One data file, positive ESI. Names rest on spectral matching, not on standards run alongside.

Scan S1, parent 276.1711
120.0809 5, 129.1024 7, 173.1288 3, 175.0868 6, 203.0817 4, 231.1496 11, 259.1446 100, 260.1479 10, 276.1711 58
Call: Likely formula C15H21N3O2 ([M+H]+, ion C15H22N3O2+). Class: Carboxylic acids and derivatives. Estimated probability 0.72. RT = 0.6 min.
Fragment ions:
175.0868 = C10H11N2O+
203.0817 = C11H11N2O2+ (C4H11N lost)
231.1496 = C14H19N2O+ (CH3NO lost)
259.1446 = C15H19N2O2+ (NH3 lost)
276.1711 = precursor
Candidates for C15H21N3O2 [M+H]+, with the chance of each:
3-(4-aminobutyl)-6-benzylpiperazine-2,5-dione, NCCCCC1NC(=O)C(Cc2ccccc2)NC1=O (0.39)
not listed (0.61)

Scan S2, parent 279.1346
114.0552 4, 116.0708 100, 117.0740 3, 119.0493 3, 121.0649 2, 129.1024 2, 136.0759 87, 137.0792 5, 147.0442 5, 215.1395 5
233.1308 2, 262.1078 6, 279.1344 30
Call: [M+H]+, C14H18N2O4, NC(Cc1ccc(O)cc1)C(=O)N1CCCC1C(=O)O, tyrosyl-proline [level 2] Isomers are not excluded. (Organic acids and derivatives > Carboxylic acids and derivatives). RT = 0.6 min.
Fragment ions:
114.0552 = C5H8NO2+ from *N1CCCC1C(=O)O
116.0708 = C5H10NO2+ from *N1CCCC1C(=O)O
119.0493 = C8H7O+
121.0649 = C8H9O+
147.0442 = C9H7O2+
262.1078 = C14H16NO4+ (NH3 lost)
279.1344 = precursor

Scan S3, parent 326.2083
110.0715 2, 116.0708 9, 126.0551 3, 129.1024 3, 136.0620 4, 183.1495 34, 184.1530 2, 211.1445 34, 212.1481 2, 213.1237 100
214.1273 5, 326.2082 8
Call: Likely formula C16H27N3O4 ([M+H]+, ion C16H28N3O4+). Class: Polypeptides. Estimated probability 1.00. RT = 0.6 min.
Fragment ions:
116.0708 = C5H10NO2+
183.1495 = C10H19N2O+
211.1445 = C11H19N2O2+
213.1237 = C10H17N2O3+
326.2082 = precursor
Candidates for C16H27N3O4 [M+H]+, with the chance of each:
Ile-Pro-Pro, CCC(C)C(N)C(=O)N1CCCC1C(=O)N1CCCC1C(=O)O (0.47)
Leu-Pro-Pro, CC(C)CC(N)C(=O)N1CCCC1C(=O)N1CCCC1C(=O)O (0.32)
not listed (0.21)

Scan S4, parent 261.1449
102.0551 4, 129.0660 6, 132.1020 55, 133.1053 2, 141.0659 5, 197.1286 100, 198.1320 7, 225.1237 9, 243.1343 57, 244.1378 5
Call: Ion formula C11H21N2O5+; adduct and structure open. Class: Carboxylic acids and derivatives. Possibly formed in the source. Estimated probability 1.00. RT = 0.7 min.
Fragment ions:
129.0660 = C5H9N2O2+
132.1020 = C6H14NO2+
141.0659 = C6H9N2O2+
197.1286 = C10H17N2O2+ (CH2O2 + H2O lost)
225.1237 = C11H17N2O3+ (2 H2O lost)
243.1343 = C11H19N2O4+ (H2O lost)

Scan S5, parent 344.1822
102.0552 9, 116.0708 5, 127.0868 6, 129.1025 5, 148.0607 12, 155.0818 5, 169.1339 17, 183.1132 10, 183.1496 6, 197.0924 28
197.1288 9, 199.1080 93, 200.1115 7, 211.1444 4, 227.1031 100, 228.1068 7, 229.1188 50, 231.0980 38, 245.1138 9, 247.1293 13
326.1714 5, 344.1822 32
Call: Likely formula C15H25N3O6 ([M+H]+, ion C15H26N3O6+). Class: Carboxylic acids and derivatives. Estimated probability 1.00. RT = 0.7 min.
Fragment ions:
102.0552 = C4H8NO2+
116.0708 = C5H10NO2+
127.0868 = C6H11N2O+
148.0607 = C5H10NO4+
155.0818 = C7H11N2O2+
169.1339 = C9H17N2O+
183.1132 = C9H15N2O2+
183.1496 = C10H19N2O+
197.0924 = C9H13N2O3+
197.1288 = C10H17N2O2+
199.1080 = C9H15N2O3+
211.1444 = C11H19N2O2+
227.1031 = C10H15N2O4+
229.1188 = C10H17N2O4+
231.0980 = C9H15N2O5+
245.1138 = C10H17N2O5+ (C5H9NO lost)
247.1293 = C10H19N2O5+ (C5H7NO lost)
326.1714 = C15H24N3O5+ (H2O lost)
344.1822 = precursor
Candidates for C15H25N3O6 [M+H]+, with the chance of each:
Pro-Glu-Val, CC(C)C(NC(=O)C(CCC(=O)O)NC(=O)C1CCCN1)C(=O)O (0.43)
not listed (0.57)

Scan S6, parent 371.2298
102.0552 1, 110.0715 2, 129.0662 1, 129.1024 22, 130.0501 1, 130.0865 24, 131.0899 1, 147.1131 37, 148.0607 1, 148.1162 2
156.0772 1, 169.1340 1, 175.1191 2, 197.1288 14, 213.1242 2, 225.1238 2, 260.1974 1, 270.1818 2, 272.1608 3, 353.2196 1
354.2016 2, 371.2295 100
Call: Likely formula C17H30N4O5 ([M+H]+, ion C17H31N4O5+). Class: Polypeptides. Estimated probability 0.97. RT = 0.7 min.
Fragment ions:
110.0715 = C5H8N3+
129.0662 = C5H9N2O2+
130.0865 = C6H12NO2+
147.1131 = C6H15N2O2+
175.1191 = C6H15N4O2+
197.1288 = C10H17N2O2+
213.1242 = C10H17N2O3+
225.1238 = C11H17N2O3+
270.1818 = C13H24N3O3+
272.1608 = C12H22N3O4+ (C5H9NO lost)
354.2016 = C17H28N3O5+ (NH3 lost)
371.2295 = precursor
Candidates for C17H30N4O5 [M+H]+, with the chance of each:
Pyroglutamylisoleucyllysine, CCC(C)C(NC(=O)C1CCC(=O)N1)C(=O)NC(CCCCN)C(=O)O (0.24)
PyroGlu-Leu-Lys, CC(C)CC(NC(=O)C1CCC(=O)N1)C(=O)NC(CCCCN)C(=O)O (0.18)
not listed (0.58)

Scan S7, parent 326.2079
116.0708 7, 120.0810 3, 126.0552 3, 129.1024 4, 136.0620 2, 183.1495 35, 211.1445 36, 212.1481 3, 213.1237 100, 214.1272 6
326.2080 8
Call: Likely formula C16H27N3O4 ([M+H]+, ion C16H28N3O4+). Class: Polypeptides. Estimated probability 1.00. RT = 0.7 min.
Fragment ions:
116.0708 = C5H10NO2+
183.1495 = C10H19N2O+
211.1445 = C11H19N2O2+
213.1237 = C10H17N2O3+
326.2080 = precursor
Candidates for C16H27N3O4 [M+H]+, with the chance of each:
Ile-Pro-Pro, CCC(C)C(N)C(=O)N1CCCC1C(=O)N1CCCC1C(=O)O (0.47)
Leu-Pro-Pro, CC(C)CC(N)C(=O)N1CCCC1C(=O)N1CCCC1C(=O)O (0.32)
not listed (0.21)

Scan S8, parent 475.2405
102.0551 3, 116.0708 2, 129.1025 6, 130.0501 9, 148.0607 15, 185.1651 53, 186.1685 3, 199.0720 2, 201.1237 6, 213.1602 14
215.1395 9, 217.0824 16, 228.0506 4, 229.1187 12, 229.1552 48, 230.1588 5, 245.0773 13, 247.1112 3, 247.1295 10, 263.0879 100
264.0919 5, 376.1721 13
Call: Likely formula C20H34N4O9 ([M+H]+, ion C20H35N4O9+). Class: Polypeptides. Estimated probability 0.99. RT = 0.8 min.
Fragment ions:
130.0501 = C5H8NO3+
148.0607 = C5H10NO4+
185.1651 = C10H21N2O+
201.1237 = C9H17N2O3+
213.1602 = C11H21N2O2+
215.1395 = C10H19N2O3+
217.0824 = C8H13N2O5+
229.1187 = C10H17N2O4+
229.1552 = C11H21N2O3+
245.0773 = C9H13N2O6+
247.1295 = C10H19N2O5+
263.0879 = C9H15N2O7+
376.1721 = C15H26N3O8+ (C5H9NO lost)

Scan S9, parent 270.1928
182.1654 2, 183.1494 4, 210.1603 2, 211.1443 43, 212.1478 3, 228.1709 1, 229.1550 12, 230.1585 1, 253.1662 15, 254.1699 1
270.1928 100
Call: Likely formula C12H23N5O2 ([M+H]+, ion C12H24N5O2+). Class: Carboxylic acids and derivatives. Estimated probability 0.99. RT = 0.8 min.
Fragment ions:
183.1494 = C10H19N2O+ (C2H5N3O lost)
210.1603 = C11H20N3O+ (CH4N2O lost)
211.1443 = C11H19N2O2+ (CH5N3 lost)
253.1662 = C12H21N4O2+ (NH3 lost)
270.1928 = precursor
Candidates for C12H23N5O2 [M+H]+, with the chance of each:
cyclo(L-Leu-Arg), CC(C)CC1NC(=O)C(CCCNC(=N)N)NC1=O (0.42)
CCC(C)C1NC(=O)C(CCCNC(=N)N)NC1=O (in silico) (0.04)
not listed (0.54)

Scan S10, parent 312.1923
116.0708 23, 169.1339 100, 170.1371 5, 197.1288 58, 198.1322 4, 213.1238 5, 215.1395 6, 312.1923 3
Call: Ion formula C15H26N3O4+; adduct and structure open. Class: Carboxylic acids and derivatives. Estimated probability 1.00. RT = 0.8 min.
Fragment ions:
116.0708 = C5H10NO2+
169.1339 = C9H17N2O+
197.1288 = C10H17N2O2+
213.1238 = C10H17N2O3+ (C5H9NO lost)
215.1395 = C10H19N2O3+ (C5H7NO lost)
312.1923 = precursor

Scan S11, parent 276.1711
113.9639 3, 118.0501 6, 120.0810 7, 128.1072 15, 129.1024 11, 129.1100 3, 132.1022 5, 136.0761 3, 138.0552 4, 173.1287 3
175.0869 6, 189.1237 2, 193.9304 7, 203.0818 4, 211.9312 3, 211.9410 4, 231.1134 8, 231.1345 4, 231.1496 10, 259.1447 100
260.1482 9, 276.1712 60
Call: Tentative composition C15H22N3O2+. Estimated probability 0.61. RT = 0.8 min.
Fragment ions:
128.1072 = C7H14NO+
132.1022 = C6H14NO2+
175.0869 = C10H11N2O+
203.0818 = C11H11N2O2+ (C4H11N lost)
231.1134 = C13H15N2O2+ (C2H7N lost)
231.1496 = C14H19N2O+ (CH3NO lost)
259.1447 = C15H19N2O2+ (NH3 lost)
276.1712 = precursor
Candidates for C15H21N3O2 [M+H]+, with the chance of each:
3-(4-aminobutyl)-6-benzylpiperazine-2,5-dione, NCCCCC1NC(=O)C(Cc2ccccc2)NC1=O (0.28)
not listed (0.72)

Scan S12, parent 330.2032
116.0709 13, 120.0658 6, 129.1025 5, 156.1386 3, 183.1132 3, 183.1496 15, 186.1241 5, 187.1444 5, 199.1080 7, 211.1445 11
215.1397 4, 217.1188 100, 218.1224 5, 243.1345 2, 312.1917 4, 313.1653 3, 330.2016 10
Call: Likely formula C15H27N3O5 ([M+H]+, ion C15H28N3O5+). Class: Carboxylic acids and derivatives. Estimated probability 0.99. RT = 0.8 min.
Fragment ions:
116.0709 = C5H10NO2+
183.1496 = C10H19N2O+
186.1241 = C8H16N3O2+
187.1444 = C9H19N2O2+
199.1080 = C9H15N2O3+
211.1445 = C11H19N2O2+
217.1188 = C9H17N2O4+
330.2016 = precursor
Candidates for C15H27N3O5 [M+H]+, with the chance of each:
Ile-Pro-Thr, CCC(C)C(N)C(=O)N1CCCC1C(=O)NC(C(=O)O)C(C)O (0.24)
Leu-Pro-Thr, CC(C)CC(N)C(=O)N1CCCC1C(=O)NC(C(=O)O)C(C)O (0.08)
not listed (0.68)

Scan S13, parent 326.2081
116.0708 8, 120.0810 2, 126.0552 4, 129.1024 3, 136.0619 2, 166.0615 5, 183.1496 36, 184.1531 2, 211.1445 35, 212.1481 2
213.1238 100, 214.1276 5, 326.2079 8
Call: Likely formula C16H27N3O4 ([M+H]+, ion C16H28N3O4+). Class: Polypeptides. Estimated probability 1.00. RT = 0.8 min.
Fragment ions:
116.0708 = C5H10NO2+
166.0615 = C7H8N3O2+
183.1496 = C10H19N2O+
211.1445 = C11H19N2O2+
213.1238 = C10H17N2O3+
326.2079 = precursor
Candidates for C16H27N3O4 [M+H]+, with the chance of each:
Ile-Pro-Pro, CCC(C)C(N)C(=O)N1CCCC1C(=O)N1CCCC1C(=O)O (0.47)
Leu-Pro-Pro, CC(C)CC(N)C(=O)N1CCCC1C(=O)N1CCCC1C(=O)O (0.32)
not listed (0.21)

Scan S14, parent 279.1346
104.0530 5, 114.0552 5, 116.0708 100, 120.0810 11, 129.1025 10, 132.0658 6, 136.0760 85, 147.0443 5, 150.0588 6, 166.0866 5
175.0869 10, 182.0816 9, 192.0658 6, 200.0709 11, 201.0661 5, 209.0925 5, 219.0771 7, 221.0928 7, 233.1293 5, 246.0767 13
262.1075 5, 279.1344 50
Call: Formula C14H18N2O4, ion [M+H]+. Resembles tyrosyl-proline (NC(Cc1ccc(O)cc1)C(=O)N1CCCC1C(=O)O) but not peak for peak; possibly an isomer. Belongs to Carboxylic acids and derivatives. RT = 0.8 min.
Fragment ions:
114.0552 = C5H8NO2+
116.0708 = C5H10NO2+
147.0443 = C9H7O2+
262.1075 = C14H16NO4+ (NH3 lost)
279.1344 = precursor

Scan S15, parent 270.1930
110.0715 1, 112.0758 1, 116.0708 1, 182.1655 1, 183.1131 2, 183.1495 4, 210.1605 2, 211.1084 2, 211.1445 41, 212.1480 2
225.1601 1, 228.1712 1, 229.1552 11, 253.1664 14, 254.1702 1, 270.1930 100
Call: Likely formula C12H23N5O2 ([M+H]+, ion C12H24N5O2+). Class: Carboxylic acids and derivatives. Estimated probability 0.99. RT = 0.9 min.
Fragment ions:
183.1131 = C9H15N2O2+ (C3H9N3 lost)
183.1495 = C10H19N2O+ (C2H5N3O lost)
210.1605 = C11H20N3O+ (CH4N2O lost)
211.1445 = C11H19N2O2+ (CH5N3 lost)
253.1664 = C12H21N4O2+ (NH3 lost)
270.1930 = precursor
Candidates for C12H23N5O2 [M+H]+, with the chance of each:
cyclo(L-Leu-Arg), CC(C)CC1NC(=O)C(CCCNC(=N)N)NC1=O (0.42)
CCC(C)C1NC(=O)C(CCCNC(=N)N)NC1=O (in silico) (0.04)
not listed (0.54)

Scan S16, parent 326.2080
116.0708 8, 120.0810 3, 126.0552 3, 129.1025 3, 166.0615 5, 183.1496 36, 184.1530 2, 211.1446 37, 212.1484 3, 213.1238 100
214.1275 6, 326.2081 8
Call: Likely formula C16H27N3O4 ([M+H]+, ion C16H28N3O4+). Class: Polypeptides. Estimated probability 1.00. RT = 0.9 min.
Fragment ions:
116.0708 = C5H10NO2+
166.0615 = C7H8N3O2+
183.1496 = C10H19N2O+
211.1446 = C11H19N2O2+
213.1238 = C10H17N2O3+
326.2081 = precursor
Candidates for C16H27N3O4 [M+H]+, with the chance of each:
Ile-Pro-Pro, CCC(C)C(N)C(=O)N1CCCC1C(=O)N1CCCC1C(=O)O (0.47)
Leu-Pro-Pro, CC(C)CC(N)C(=O)N1CCCC1C(=O)N1CCCC1C(=O)O (0.32)
not listed (0.21)

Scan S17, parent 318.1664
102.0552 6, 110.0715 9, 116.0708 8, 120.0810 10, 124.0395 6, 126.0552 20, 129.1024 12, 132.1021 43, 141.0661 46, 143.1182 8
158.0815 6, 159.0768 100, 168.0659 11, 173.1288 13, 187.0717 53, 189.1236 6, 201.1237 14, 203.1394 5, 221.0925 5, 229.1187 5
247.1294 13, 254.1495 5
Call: Likely formula C13H23N3O6 ([M+H]+, ion C13H24N3O6+). Estimated probability 0.98. RT = 0.9 min.
Fragment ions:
102.0552 = C4H8NO2+
110.0715 = C5H8N3+
116.0708 = C5H10NO2+
124.0395 = C6H6NO2+
126.0552 = C6H8NO2+
132.1021 = C6H14NO2+
141.0661 = C6H9N2O2+
143.1182 = C7H15N2O+
158.0815 = C7H12NO3+
159.0768 = C6H11N2O3+
168.0659 = C8H10NO3+
173.1288 = C8H17N2O2+
187.0717 = C7H11N2O4+
189.1236 = C8H17N2O3+
201.1237 = C9H17N2O3+
203.1394 = C9H19N2O3+
221.0925 = C11H13N2O3+ (C2H11NO3 lost)
229.1187 = C10H17N2O4+ (C3H7NO2 lost)
247.1294 = C10H19N2O5+ (C3H5NO lost)
254.1495 = C12H20N3O3+ (CH2O2 + H2O lost)

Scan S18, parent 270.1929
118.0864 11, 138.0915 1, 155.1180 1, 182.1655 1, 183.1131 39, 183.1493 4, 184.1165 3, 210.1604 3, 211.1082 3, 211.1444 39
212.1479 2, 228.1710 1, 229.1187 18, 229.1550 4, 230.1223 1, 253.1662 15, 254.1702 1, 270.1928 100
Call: Likely formula C12H23N5O2 ([M+H]+, ion C12H24N5O2+). Class: Carboxylic acids and derivatives. Estimated probability 0.96. RT = 0.9 min.
Fragment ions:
118.0864 = C5H12NO2+
183.1131 = C9H15N2O2+ (C3H9N3 lost)
183.1493 = C10H19N2O+ (C2H5N3O lost)
210.1604 = C11H20N3O+ (CH4N2O lost)
211.1444 = C11H19N2O2+ (CH5N3 lost)
253.1662 = C12H21N4O2+ (NH3 lost)
270.1928 = precursor
Candidates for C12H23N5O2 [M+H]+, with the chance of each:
cyclo(L-Leu-Arg), CC(C)CC1NC(=O)C(CCCNC(=N)N)NC1=O (0.50)
CCC(C)C1NC(=O)C(CCCNC(=N)N)NC1=O (in silico) (0.06)
not listed (0.44)

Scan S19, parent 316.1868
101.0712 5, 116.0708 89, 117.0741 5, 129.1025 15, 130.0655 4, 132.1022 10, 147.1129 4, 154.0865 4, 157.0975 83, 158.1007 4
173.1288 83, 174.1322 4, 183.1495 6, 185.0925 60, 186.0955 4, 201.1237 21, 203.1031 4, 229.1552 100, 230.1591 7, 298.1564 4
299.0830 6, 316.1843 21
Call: Likely formula C14H25N3O5 ([M+H]+, ion C14H26N3O5+). Class: Carboxylic acids and derivatives. Estimated probability 1.00. RT = 1.0 min.
Fragment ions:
101.0712 = C4H9N2O+
116.0708 = C5H10NO2+
132.1022 = C6H14NO2+
157.0975 = C7H13N2O2+
173.1288 = C8H17N2O2+
183.1495 = C10H19N2O+
185.0925 = C8H13N2O3+
201.1237 = C9H17N2O3+
229.1552 = C11H21N2O3+ (C3H5NO2 lost)
316.1843 = precursor

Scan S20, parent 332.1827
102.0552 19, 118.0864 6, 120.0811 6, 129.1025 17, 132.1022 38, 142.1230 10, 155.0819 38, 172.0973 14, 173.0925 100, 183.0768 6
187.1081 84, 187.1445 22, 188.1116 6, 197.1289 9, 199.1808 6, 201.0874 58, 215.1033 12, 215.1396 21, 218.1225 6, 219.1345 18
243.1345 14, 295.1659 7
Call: Likely formula C14H25N3O6 ([M+H]+, ion C14H26N3O6+). Estimated probability 0.99. RT = 1.0 min.
Fragment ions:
102.0552 = C4H8NO2+
118.0864 = C5H12NO2+
132.1022 = C6H14NO2+
142.1230 = C8H16NO+
155.0819 = C7H11N2O2+
172.0973 = C8H14NO3+
173.0925 = C7H13N2O3+
183.0768 = C8H11N2O3+
187.1081 = C8H15N2O3+
187.1445 = C9H19N2O2+
197.1289 = C10H17N2O2+
199.1808 = C11H23N2O+
201.0874 = C8H13N2O4+
215.1033 = C9H15N2O4+
215.1396 = C10H19N2O3+
219.1345 = C9H19N2O4+
243.1345 = C11H19N2O4+ (C3H7NO2 lost)

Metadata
Organism: Chryseobacterium sp. YR221
Mass spectrometer: Q Exactive
Study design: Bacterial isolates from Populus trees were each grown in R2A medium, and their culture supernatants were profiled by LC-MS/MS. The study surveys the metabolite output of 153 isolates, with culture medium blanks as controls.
Strain: Chryseobacterium sp. YR221
Method: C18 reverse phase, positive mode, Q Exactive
Medium: R2A
Material: culture supernatant
Extract: methanol-water (1:1)
Project: Populus trees 153 microbial isolates
Repository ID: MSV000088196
